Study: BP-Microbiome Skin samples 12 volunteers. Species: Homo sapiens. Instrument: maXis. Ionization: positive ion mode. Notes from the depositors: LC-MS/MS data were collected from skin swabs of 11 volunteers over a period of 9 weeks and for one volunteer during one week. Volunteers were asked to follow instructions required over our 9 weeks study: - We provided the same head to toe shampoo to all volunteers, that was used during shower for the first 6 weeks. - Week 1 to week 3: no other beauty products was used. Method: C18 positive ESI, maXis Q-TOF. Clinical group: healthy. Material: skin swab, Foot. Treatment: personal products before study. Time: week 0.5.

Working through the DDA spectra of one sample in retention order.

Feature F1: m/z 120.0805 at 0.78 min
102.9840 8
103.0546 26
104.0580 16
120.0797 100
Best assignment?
Ion formula C8H10N+; adduct and structure open.
Fragment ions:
m/z 120.0797 precursor
m/z 103.0546 C8H7+ loss of NH3

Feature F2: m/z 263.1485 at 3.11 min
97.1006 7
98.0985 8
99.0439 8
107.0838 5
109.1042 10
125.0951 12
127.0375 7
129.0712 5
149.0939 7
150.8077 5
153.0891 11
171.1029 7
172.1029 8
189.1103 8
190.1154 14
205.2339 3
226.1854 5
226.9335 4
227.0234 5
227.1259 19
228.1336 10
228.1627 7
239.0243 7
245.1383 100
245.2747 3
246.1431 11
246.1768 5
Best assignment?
C12H23O6+; most likely C12H22O6 as [M+H]+. No structure assigned. Class: Hydroxy acids and derivatives.
Fragment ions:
m/z 245.1383 C12H21O5+ loss of H2O
m/z 227.1259 C12H19O4+ loss of 2 H2O
m/z 189.1103 C9H17O4+ loss of C3H6O2
m/z 171.1029 C9H15O3+ loss of C3H8O3
m/z 129.0712 C10H9+
m/z 127.0375 C6H7O3+
m/z 125.0951 C8H13O+
m/z 99.0439 C5H7O2+
m/z 97.1006 C7H13+

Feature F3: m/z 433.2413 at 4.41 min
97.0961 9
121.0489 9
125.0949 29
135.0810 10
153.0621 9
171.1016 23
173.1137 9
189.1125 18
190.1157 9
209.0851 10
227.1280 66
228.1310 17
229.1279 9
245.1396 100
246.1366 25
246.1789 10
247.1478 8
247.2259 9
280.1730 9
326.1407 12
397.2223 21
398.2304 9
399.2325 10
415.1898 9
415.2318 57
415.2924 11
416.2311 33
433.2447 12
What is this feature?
Ion formula probably C21H37O9+.
Fragment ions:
m/z 433.2447 precursor
m/z 415.2318 C21H35O8+ loss of H2O
m/z 397.2223 C21H33O7+ loss of 2 H2O
m/z 247.2259 C14H31O3+
m/z 245.1396 C12H21O5+
m/z 227.1280 C12H19O4+
m/z 189.1125 C9H17O4+
m/z 171.1016 C9H15O3+
m/z 135.0810 C9H11O+
m/z 125.0949 C8H13O+
m/z 121.0489 C4H9O4+

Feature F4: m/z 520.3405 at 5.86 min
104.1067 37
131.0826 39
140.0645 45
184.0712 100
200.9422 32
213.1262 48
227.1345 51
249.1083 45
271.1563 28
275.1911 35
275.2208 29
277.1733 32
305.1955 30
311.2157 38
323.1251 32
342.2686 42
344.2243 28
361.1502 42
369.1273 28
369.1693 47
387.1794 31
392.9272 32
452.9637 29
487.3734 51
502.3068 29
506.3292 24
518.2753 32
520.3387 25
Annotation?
lysophosphatidylcholine; LPC 18:2; C26H50NO7P; [M+H]+.
Fragment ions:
m/z 520.3387 precursor
m/z 323.1251 C13H24O7P+
m/z 275.2208 C15H31O4+
m/z 104.1067 C5H14NO+

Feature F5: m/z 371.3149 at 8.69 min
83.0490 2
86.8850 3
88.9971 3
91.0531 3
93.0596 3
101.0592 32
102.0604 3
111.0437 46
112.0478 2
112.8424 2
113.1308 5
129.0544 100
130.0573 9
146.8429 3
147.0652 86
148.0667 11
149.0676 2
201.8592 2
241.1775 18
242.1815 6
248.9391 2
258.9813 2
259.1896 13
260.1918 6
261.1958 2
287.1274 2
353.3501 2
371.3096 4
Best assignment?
Tentative: Di(2-ethylhexyl) adipate (C22H42O4, [M+H]+), CCCCC(CC)COC(=O)CCCCC(=O)OCC(CC)CCCC, or a close isomer. Class: Fatty Acyls.
Fragment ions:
m/z 259.1896 C14H27O4+
m/z 241.1775 C14H25O3+
m/z 147.0652 C6H11O4+
m/z 129.0544 C6H9O3+
m/z 111.0437 C6H7O2+
m/z 101.0592 C5H9O2+
